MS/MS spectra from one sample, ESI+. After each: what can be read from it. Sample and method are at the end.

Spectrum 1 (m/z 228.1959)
abundant (> 30 %): 81.0694 [C6H9+] / 95.0850 [C7H11+] / 109.1006 [C8H13+] | less abundant (5–30 %): 83.0851 [C6H11+] / 91.0539 [C7H7+] / 93.0693 [C7H9+] / 97.1007 [C7H13+] / 119.0848 [C9H11+] / 123.1162 [C9H15+] / 133.1009 [C10H13+]
Assignment: Composition C13H26NO2+; not identified further. (p = 1.00). RT = 12.9 min

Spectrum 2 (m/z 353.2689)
abundant (> 30 %): 81.0695 [C6H9+] / 93.0694 [C7H9+] / 95.0851 [C7H11+] / 107.0852 [C8H11+] / 109.1007 [C8H13+] / 121.1008 [C9H13+] / 135.1165 [C10H15+] / 149.1320 [C11H17+] / 173.1321 [C13H17+] / 261.2214 [C18H29O+]
Assignment: [M+H]+ of MG 18:3, C21H36O4. (p = 0.92). RT = 13.8 min

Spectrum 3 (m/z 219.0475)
abundant (> 30 %): 95.0487 [C6H7O+] | less abundant (5–30 %): 105.0443 / 117.0694 [C9H9+] / 141.0002 [C6H5O2S+ (*S(=O)(=O)c1ccccc1)] / 145.0643 [C10H9O+] | low abundance (≤ 5 %): 215.7822
Assignment: Best structure, with high confidence: Diphenylsulfone, O=S(=O)(c1ccccc1)c1ccccc1 (C12H10O2S, [M+H]+). Likely class: Benzene and substituted derivatives. (p = 0.96). RT = 13.5 min.
Possible structures for C12H10O2S [M+H]+ (probability): Diphenylsulfone, O=S(=O)(c1ccccc1)c1ccccc1: 96%; something else: 4%

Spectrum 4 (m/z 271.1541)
abundant (> 30 %): 125.0956 [C8H13O+] / 169.0854 [C9H13O3+] / 197.0805 [C10H13O4+] | less abundant (5–30 %): 120.9524 / 135.1175 / 151.0749 [C9H11O2+] / 153.0901 [C9H13O2+] / 179.0704 / 181.1212 [C11H17O2+] / 251.1968
Assignment: C14H23O5+; most likely C14H22O5 as [M+H]+. No structure assigned. (p = 0.92). RT = 12.7 min

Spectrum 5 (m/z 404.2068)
abundant (> 30 %): 105.0694 [C8H9+] / 121.0644 [C8H9O+] | less abundant (5–30 %): 93.0694 [C7H9+] / 129.0540 [C6H9O3+] / 147.0648 [C6H11O4+] | low abundance (≤ 5 %): 81.0332 / 83.0489 / 85.0279 / 99.0434 / 111.0440
Assignment: Composition C22H30NO6+; not identified further. (p = 1.00). RT = 13.6 min

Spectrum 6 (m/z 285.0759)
abundant (> 30 %): 285.0756 [precursor] | less abundant (5–30 %): 242.0571 [C14H10O4+•] / 270.0523 [C15H10O5+•] | low abundance (≤ 5 %): 150.8913 / 164.0629 / 170.1536 / 223.7580
Assignment: C16H13O5+; most likely C16H12O5 as [M+H]+. No structure assigned. (p = 0.95). RT = 12.8 min.
Possible structures (probability): Genkwanin, COc1cc(O)c2c(=O)cc(-c3ccc(O)cc3)oc2c1 as [M+H]+: 18%; 2-(3-hydroxy-4-methoxyphenyl)chromenylium-5,7-diol, COc1ccc(-c2ccc3c(O)cc(O)cc3[o+]2)cc1O as [M]+: 7%; Acacetin, COc1ccc(-c2cc(=O)c3c(O)cc(O)cc3o2)cc1 as [M+H]+: 3%; something else: 72%

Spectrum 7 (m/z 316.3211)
abundant (> 30 %): 88.0752 / 106.0857 / 316.3208 [precursor] | less abundant (5–30 %): 218.1909 / 298.3115 | low abundance (≤ 5 %): 85.1007 [C6H13+] / 149.9754
Assignment: Composition C19H42NO2+; not identified further. (p = 1.00). RT = 13.7 min

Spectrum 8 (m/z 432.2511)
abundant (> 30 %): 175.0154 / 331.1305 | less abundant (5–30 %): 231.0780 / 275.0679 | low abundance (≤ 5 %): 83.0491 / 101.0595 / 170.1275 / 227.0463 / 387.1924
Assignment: Not annotated. RT = 14.2 min

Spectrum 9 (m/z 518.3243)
abundant (> 30 %): 104.1065 [C5H14NO+] / 184.0732 [C5H15NO4P+] | less abundant (5–30 %): 86.0958 [C5H12N+] | low abundance (≤ 5 %): 124.9993 / 217.9963 / 258.1119 / 389.1761 / 456.5132 / 500.3141 / 515.1163
Assignment: Level 3: LPC 18:3 | C26H48NO7P | [M+H]+. The chain is known only by its carbons and double bonds. RT = 14.5 min

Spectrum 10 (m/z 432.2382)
abundant (> 30 %): 105.0694 [C8H9+] / 121.0643 [C8H9O+] | less abundant (5–30 %): 129.0542 [C6H9O3+] | low abundance (≤ 5 %): 81.0334 / 93.0697 / 111.0435 / 147.0647 [C6H11O4+] / 184.9064
Assignment: C24H34NO6+; most likely C24H30O6 as [M+NH4]+. No structure assigned. (p = 0.99). RT = 13.6 min

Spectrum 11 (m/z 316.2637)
abundant (> 30 %): 218.1901 [C15H24N+] / 316.2635 [precursor] | less abundant (5–30 %): 246.2216 [C17H28N+] | low abundance (≤ 5 %): 81.9572 / 197.9610 / 218.2250 / 230.2785 / 244.2057 / 274.2534 / 298.2335
Assignment: Composition C21H34NO+; not identified further. (p = 0.99). RT = 13.2 min

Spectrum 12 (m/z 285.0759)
abundant (> 30 %): 285.0755 [precursor] | less abundant (5–30 %): 242.0573 [C14H10O4+•] / 270.0518 [C15H10O5+•] | low abundance (≤ 5 %): 83.8765 / 107.0486 [C7H7O+] / 137.9545 / 187.0152 / 228.8943 / 240.2067
Assignment: Composition C16H13O5+; not identified further. May be an in-source fragment. (p = 1.00). RT = 13.9 min

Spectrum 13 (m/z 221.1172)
abundant (> 30 %): 99.0436 [C5H7O2+] / 121.0280 [C7H5O2+] / 147.0801 [C10H11O+] | less abundant (5–30 %): 107.0489 [C7H7O+] / 119.0850 [C9H11+] / 133.0646 [C9H9O+] / 147.1157 [C11H15+] / 149.0595 [C9H9O2+] / 175.0754 [C11H11O2+] | low abundance (≤ 5 %): 157.0638 [C11H9O+]
Assignment: C13H17O3+; most likely C13H16O3 as [M+H]+. No structure assigned. (p = 0.99). RT = 13.2 min.
Possible structures for C13H16O3 [M+H]+ (probability): 1-(4-ethoxyphenyl)pentane-1,4-dione, CCOc1ccc(C(=O)CCC(C)=O)cc1: 45%; 5-(4-ethoxyphenyl)-5-methyloxolan-2-one, CCOc1ccc(C2(C)CCC(=O)O2)cc1: 15%; something else: 40%

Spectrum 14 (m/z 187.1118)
abundant (> 30 %): 105.0330 [C7H5O+] | less abundant (5–30 %): 81.0694 [C6H9+] / 91.0538 [C7H7+] / 95.0487 [C6H7O+] / 118.9669 / 141.0695 [C11H9+] | low abundance (≤ 5 %): 107.0487 / 109.0642 / 117.0691 / 145.0636
Assignment: Composition C13H15O+; not identified further. (p = 1.00). RT = 14.3 min

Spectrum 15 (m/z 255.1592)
abundant (> 30 %): 95.0851 [C7H11+] / 109.1006 [C8H13+] / 111.0799 [C7H11O+] / 125.0956 [C8H13O+] / 137.0957 [C9H13O+] / 139.0749 [C8H11O2+] / 149.1320 [C11H17+] / 151.1476 [C11H19+] / 167.1426 [C11H19O+] / 195.1375 [C12H19O2+]
Assignment: Composition C14H23O4+; not identified further. (p = 1.00). RT = 13.5 min

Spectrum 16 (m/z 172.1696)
abundant (> 30 %): 88.0752 [C4H10NO+] / 102.0909 [C5H12NO+] / 172.1693 [precursor] | less abundant (5–30 %): 95.0854 [C7H11+] / 116.1064 [C6H14NO+] | low abundance (≤ 5 %): 85.0641 [C5H9O+] / 85.1011 [C6H13+] / 105.0266
Assignment: C10H22NO+; most likely C10H21NO as [M+H]+. No structure assigned. (p = 0.99). RT = 13.9 min.
Possible structures for C10H21NO [M+H]+ (probability): Decanamide, CCCCCCCCCC(N)=O: 20%; something else: 80%

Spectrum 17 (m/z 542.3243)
abundant (> 30 %): 104.1066 [C5H14NO+] / 184.0729 [C5H15NO4P+] | less abundant (5–30 %): 86.0962 [C5H12N+] / 124.9989 [C2H6O4P+] | low abundance (≤ 5 %): 308.3116 / 425.8470 / 524.3138
Assignment: Lipid: LPC 20:5 (C28H48NO7P, [M+H]+). RT = 14.3 min

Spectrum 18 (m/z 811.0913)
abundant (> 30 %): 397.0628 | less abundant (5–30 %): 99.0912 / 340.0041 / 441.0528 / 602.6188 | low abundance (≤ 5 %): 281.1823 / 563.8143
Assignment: No annotation. RT = 14.0 min

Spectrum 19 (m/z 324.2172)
abundant (> 30 %): 86.0959 [C5H12N+] / 133.1006 [C10H13+] / 151.1114 [C10H15O+] | less abundant (5–30 %): 93.0695 [C7H9+] / 105.0692 [C8H9+] / 109.0644 [C7H9O+] / 132.1014 [C6H14NO2+] / 147.1164 [C11H15+] / 165.1265 [C11H17O+] / 278.2124
Assignment: Putatively JA-L-Ile (C18H29NO4, [M+H]+): CCC=CCC1C(=O)CCC1CC(=O)NC(C(=O)O)C(C)CC Isomers are not excluded. Compound class: Organic acids and derivatives > Carboxylic acids and derivatives. RT = 13.0 min

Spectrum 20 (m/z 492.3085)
abundant (> 30 %): 104.1065 [C5H14NO+] / 184.0728 [C5H15NO4P+] | less abundant (5–30 %): 108.9442 / 109.8665 / 124.9999 [C2H6O4P+] / 126.0151 / 187.9453 / 214.8456 / 439.0426 / 480.3141
Assignment: lysophosphatidylcholine; LPC 16:2; C24H46NO7P; [M+H]+. RT = 13.8 min

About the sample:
Organism: Sorghum bicolor
Mass spectrometer: Orbitrap Fusion
Preparation in this study: Roots ground under dry ice, methanol-chloroform-water extraction, polar phase concentrated 5x; Acquity HSS T3 UPLC, water/acetonitrile with formic acid, Orbitrap Fusion, positive ESI, data-dependent HCD MS2.
Strain: accession PI29
Material: root
Method: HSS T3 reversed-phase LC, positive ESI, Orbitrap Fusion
Data set: Sorghum Root Metabolomics
